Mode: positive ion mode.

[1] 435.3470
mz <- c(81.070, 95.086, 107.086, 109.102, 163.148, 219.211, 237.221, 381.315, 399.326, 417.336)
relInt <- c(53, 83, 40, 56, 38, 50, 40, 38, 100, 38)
The ion is C27H47O4+. It comes off at 5.9 min.
Peak formulas, by exact mass: 81.070: C6H9+; 95.086: C7H11+; 107.086: C8H11+; 109.102: C8H13+; 163.148: C12H19+; 219.211: C16H27+; 237.221: C16H29O+; 381.315: C27H41O+ (3 H2O lost); 399.326: C27H43O2+ (2 H2O lost); 417.336: C27H45O3+ (H2O lost)
Candidates for C27H46O4 [M+H]+, with the chance of each: CC(C)CCCC(C)C1CCC(C2=CC(O)C3CC(O)CCC3(C)C2=O)C1(C)CCO: 0.20; cholest-7-en-3beta,5alpha,6alpha,9alpha-tetrol, CC(C)CCCC(C)C1CCC2C3=CC(O)C4(O)CC(O)CCC4(C)C3(O)CCC21C: 0.05; not listed: 0.75

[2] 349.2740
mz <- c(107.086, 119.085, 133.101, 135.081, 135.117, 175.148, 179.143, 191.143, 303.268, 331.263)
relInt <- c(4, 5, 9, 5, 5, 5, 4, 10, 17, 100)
The ion is C22H37O3+. It comes off at 5.9 min.
Peak formulas, by exact mass: 107.086: C8H11+; 119.085: C9H11+; 133.101: C10H13+; 135.081: C9H11O+; 135.117: C10H15+; 175.148: C13H19+; 191.143: C13H19O+; 303.268: C21H35O+ (CH2O2 lost); 331.263: C22H35O2+ (H2O lost)
Candidates for C22H36O3 [M+H]+, with the chance of each: CC=Cc1oc(CCCCCCCCCCCCC(=O)O)c(C)c1C (in silico): 0.06; CCCC=Cc1oc(CCCCCCCCCCC(=O)O)c(C)c1C: 0.06; not listed: 0.88

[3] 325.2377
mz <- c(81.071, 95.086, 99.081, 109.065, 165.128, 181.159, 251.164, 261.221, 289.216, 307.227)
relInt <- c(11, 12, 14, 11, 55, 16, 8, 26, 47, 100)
Level 3: related to FA 18:2;O, with +CO (+27.9949 Da). Likely C19H32O4, observed as [M+H]+. Treat the relationship as a lead only. It comes off at 5.9 min.
Peak formulas, by exact mass: 81.071: C6H9+; 95.086: C7H11+; 99.081: C6H11O+; 109.065: C7H9O+; 165.128: C11H17O+; 181.159: C12H21O+; 251.164: C15H23O3+ (C4H10O lost); 261.221: C18H29O+ (CH2O2 + H2O lost); 289.216: C19H29O2+ (2 H2O lost); 307.227: C19H31O3+ (H2O lost)

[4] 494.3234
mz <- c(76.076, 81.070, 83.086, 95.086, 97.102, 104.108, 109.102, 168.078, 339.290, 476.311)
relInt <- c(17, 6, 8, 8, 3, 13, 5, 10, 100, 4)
Ion C24H49NO7P+, likely [M+H]+ of C24H48NO7P; structure open. Likely class: Glycerophospholipids. It comes off at 6.0 min.
Peak formulas, by exact mass: 76.076: C3H10NO+; 81.070: C6H9+; 83.086: C6H11+; 95.086: C7H11+; 104.108: C5H14NO+; 109.102: C8H13+; 168.078: C5H15NO3P+; 339.290: C21H39O3+
Candidates for C24H48NO7P [M+H]+, with the chance of each: CCCCCCCCC=CCCCCCCCC(=O)OCC(O)COP(=O)(O)OCCNC (in silico): 0.14; CCCCCCCCC=CCCCCCCCC(=O)OC(CO)COP(=O)(O)OCCNC (in silico): 0.08; not listed: 0.78

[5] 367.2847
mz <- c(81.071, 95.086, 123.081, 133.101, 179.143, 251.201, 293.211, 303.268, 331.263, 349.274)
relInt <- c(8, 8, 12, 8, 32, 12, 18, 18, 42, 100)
Ion C22H39O4+, likely [M+H]+ of C22H38O4; structure open. It comes off at 6.1 min.
Peak formulas, by exact mass: 81.071: C6H9+; 95.086: C7H11+; 123.081: C8H11O+; 133.101: C10H13+; 179.143: C12H19O+; 251.201: C16H27O2+; 293.211: C18H29O3+ (C4H10O lost); 303.268: C21H35O+ (CH2O2 + H2O lost); 331.263: C22H35O2+ (2 H2O lost); 349.274: C22H37O3+ (H2O lost)

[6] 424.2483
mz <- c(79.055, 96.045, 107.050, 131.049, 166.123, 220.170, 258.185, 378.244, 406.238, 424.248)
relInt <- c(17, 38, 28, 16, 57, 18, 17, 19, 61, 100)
The ion is C26H34NO4+. It comes off at 6.2 min.
Peak formulas, by exact mass: 79.055: C6H7+; 96.045: C5H6NO+; 107.050: C7H7O+; 131.049: C9H7O+; 166.123: C10H16NO+; 220.170: C14H22NO+; 258.185: C17H24NO+; 378.244: C25H32NO2+ (CH2O2 lost); 406.238: C26H32NO3+ (H2O lost); 424.248: precursor

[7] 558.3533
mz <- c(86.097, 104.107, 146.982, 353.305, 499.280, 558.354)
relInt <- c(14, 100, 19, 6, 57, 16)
The ion is C27H54NNaO7P+. Likely class: Glycerophospholipids. It comes off at 6.3 min.
Peak formulas, by exact mass: 86.097: C5H12N+; 104.107: C5H14NO+; 146.982: C2H5NaO4P+; 353.305: C22H41O3+; 499.280: C24H45NaO7P+ (C3H9N lost); 558.354: precursor

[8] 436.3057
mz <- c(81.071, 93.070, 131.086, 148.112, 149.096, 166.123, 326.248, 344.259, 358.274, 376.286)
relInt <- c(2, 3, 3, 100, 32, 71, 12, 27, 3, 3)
The ion is C25H42NO5+. It comes off at 6.4 min.
Peak formulas, by exact mass: 148.112: C10H14N+; 149.096: C10H13O+; 166.123: C10H16NO+; 326.248: C22H32NO+; 344.259: C22H34NO2+ (C3H8O3 lost)

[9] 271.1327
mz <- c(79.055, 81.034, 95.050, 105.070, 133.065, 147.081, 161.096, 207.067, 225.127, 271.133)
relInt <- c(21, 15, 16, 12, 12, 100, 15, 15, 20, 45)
The ion is C17H19O3+. It comes off at 6.4 min.
Peak formulas, by exact mass: 79.055: C6H7+; 81.034: C5H5O+; 95.050: C6H7O+; 105.070: C8H9+; 133.065: C9H9O+; 147.081: C10H11O+; 161.096: C11H13O+; 225.127: C16H17O+ (CH2O2 lost); 271.133: precursor

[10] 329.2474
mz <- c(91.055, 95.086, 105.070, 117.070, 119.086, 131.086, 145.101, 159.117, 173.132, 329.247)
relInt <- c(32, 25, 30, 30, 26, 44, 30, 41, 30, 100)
[M+H]+ of FA 22:6, C22H32O2; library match, given at the level the spectrum supports. It comes off at 6.6 min.
Peak formulas, by exact mass: 91.055: C7H7+; 95.086: C7H11+; 105.070: C8H9+; 117.070: C9H9+; 119.086: C9H11+; 131.086: C10H11+; 145.101: C11H13+; 159.117: C12H15+; 173.132: C13H17+; 329.247: precursor

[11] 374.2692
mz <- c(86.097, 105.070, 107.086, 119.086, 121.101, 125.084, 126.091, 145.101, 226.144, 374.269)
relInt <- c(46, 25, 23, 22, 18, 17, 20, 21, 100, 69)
Ion C23H36NO3+, likely [M+H]+ of C23H35NO3; structure open. It comes off at 6.7 min.
Peak formulas, by exact mass: 86.097: C5H12N+; 105.070: C8H9+; 107.086: C8H11+; 119.086: C9H11+; 121.101: C9H13+; 126.091: C7H12NO+; 145.101: C11H13+; 226.144: C12H20NO3+; 374.269: precursor

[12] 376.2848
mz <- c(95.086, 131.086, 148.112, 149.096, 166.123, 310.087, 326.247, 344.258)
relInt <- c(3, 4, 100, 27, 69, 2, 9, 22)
The ion is C23H38NO3+. It comes off at 6.8 min.
Peak formulas, by exact mass: 131.086: C10H11+; 148.112: C10H14N+; 149.096: C10H13O+; 166.123: C10H16NO+; 344.258: C22H34NO2+ (CH4O lost)

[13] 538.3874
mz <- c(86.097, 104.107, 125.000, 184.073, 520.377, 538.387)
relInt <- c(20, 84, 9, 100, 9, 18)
lysophosphatidylcholine; LPC 19:0; C27H56NO7P; [M+H]+. It comes off at 6.9 min.
Peak formulas, by exact mass: 86.097: C5H12N+; 104.107: C5H14NO+; 125.000: C2H6O4P+; 184.073: C5H15NO4P+; 520.377: C27H55NO6P+ (H2O lost); 538.387: precursor

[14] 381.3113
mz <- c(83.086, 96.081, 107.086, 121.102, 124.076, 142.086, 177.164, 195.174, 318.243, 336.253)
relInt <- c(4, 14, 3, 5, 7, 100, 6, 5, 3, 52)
The ion is C22H41N2O3+. It comes off at 7.0 min.
Peak formulas, by exact mass: 96.081: C6H10N+; 121.102: C9H13+; 124.076: C7H10NO+; 142.086: C7H12NO2+; 177.164: C13H21+; 195.174: C13H23O+; 336.253: C20H34NO3+ (C2H7N lost)

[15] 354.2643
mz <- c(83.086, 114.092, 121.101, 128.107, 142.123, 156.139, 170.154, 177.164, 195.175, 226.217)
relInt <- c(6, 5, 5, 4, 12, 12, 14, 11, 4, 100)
The ion is C20H36NO4+. It comes off at 7.0 min.
Peak formulas, by exact mass: 83.086: C6H11+; 114.092: C6H12NO+; 121.101: C9H13+; 128.107: C7H14NO+; 142.123: C8H16NO+; 156.139: C9H18NO+; 170.154: C10H20NO+; 177.164: C13H21+; 195.175: C13H23O+; 226.217: C14H28NO+

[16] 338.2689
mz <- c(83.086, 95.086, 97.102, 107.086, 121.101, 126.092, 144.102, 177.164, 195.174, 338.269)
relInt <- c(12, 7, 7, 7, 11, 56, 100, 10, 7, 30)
The ion is C20H36NO3+. It comes off at 7.0 min.
Peak formulas, by exact mass: 83.086: C6H11+; 95.086: C7H11+; 97.102: C7H13+; 107.086: C8H11+; 121.101: C9H13+; 126.092: C7H12NO+; 144.102: C7H14NO2+; 177.164: C13H21+; 195.174: C13H23O+; 338.269: precursor

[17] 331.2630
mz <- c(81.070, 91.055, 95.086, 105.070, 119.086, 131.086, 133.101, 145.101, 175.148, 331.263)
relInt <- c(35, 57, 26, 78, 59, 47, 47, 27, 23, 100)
The ion is C22H35O2+. It comes off at 7.1 min.
Peak formulas, by exact mass: 81.070: C6H9+; 91.055: C7H7+; 95.086: C7H11+; 105.070: C8H9+; 119.086: C9H11+; 131.086: C10H11+; 133.101: C10H13+; 145.101: C11H13+; 175.148: C13H19+; 331.263: precursor

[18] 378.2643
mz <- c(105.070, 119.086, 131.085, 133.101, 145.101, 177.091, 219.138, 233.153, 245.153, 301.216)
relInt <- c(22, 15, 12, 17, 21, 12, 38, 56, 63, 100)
The ion is C22H36NO4+. It comes off at 7.2 min.
Peak formulas, by exact mass: 105.070: C8H9+; 119.086: C9H11+; 131.085: C10H11+; 133.101: C10H13+; 145.101: C11H13+; 177.091: C11H13O2+; 219.138: C14H19O2+; 233.153: C15H21O2+; 245.153: C16H21O2+; 301.216: C20H29O2+ (C2H7NO2 lost)

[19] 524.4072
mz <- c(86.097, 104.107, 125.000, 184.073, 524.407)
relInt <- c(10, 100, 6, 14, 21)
The ion is C27H59NO6P+. Likely class: Glycerophospholipids. It comes off at 7.2 min.
Peak formulas, by exact mass: 86.097: C5H12N+; 104.107: C5H14NO+; 125.000: C2H6O4P+; 184.073: C5H15NO4P+; 524.407: precursor

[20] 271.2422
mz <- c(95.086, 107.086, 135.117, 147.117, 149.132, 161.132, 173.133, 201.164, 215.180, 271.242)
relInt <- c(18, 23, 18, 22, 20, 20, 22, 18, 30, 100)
The ion is C20H31+. It comes off at 7.3 min.
Peak formulas, by exact mass: 95.086: C7H11+; 107.086: C8H11+; 135.117: C10H15+; 147.117: C11H15+; 149.132: C11H17+; 161.132: C12H17+; 173.133: C13H17+ (C7H14 lost); 201.164: C15H21+ (C5H10 lost); 215.180: C16H23+ (C4H8 lost); 271.242: precursor

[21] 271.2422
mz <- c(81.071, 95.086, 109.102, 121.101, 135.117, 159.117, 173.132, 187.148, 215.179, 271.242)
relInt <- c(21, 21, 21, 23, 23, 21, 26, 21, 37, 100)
The ion is C20H31+. It comes off at 8.0 min.
Peak formulas, by exact mass: 81.071: C6H9+; 95.086: C7H11+; 109.102: C8H13+; 121.101: C9H13+; 135.117: C10H15+; 159.117: C12H15+; 173.132: C13H17+ (C7H14 lost); 187.148: C14H19+ (C6H12 lost); 215.179: C16H23+ (C4H8 lost); 271.242: precursor

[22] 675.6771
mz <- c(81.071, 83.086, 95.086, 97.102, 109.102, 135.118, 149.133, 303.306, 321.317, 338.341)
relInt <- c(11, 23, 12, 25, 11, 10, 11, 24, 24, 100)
The ion is C44H87N2O2+. Likely class: Fatty Acyls. It comes off at 10.5 min.
Peak formulas, by exact mass: 81.071: C6H9+; 83.086: C6H11+; 95.086: C7H11+; 97.102: C7H13+; 109.102: C8H13+; 135.118: C10H15+; 149.133: C11H17+; 303.306: C22H39+; 321.317: C22H41O+; 338.341: C22H44NO+

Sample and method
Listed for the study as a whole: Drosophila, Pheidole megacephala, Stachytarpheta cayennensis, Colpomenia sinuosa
Acquired on: Q Exactive
Method: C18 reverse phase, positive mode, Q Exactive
Extract: methanol-water (4:1)
Latitude and longitude as deposited: 21.64 N, 158.07 W
Material: insect
Dataset: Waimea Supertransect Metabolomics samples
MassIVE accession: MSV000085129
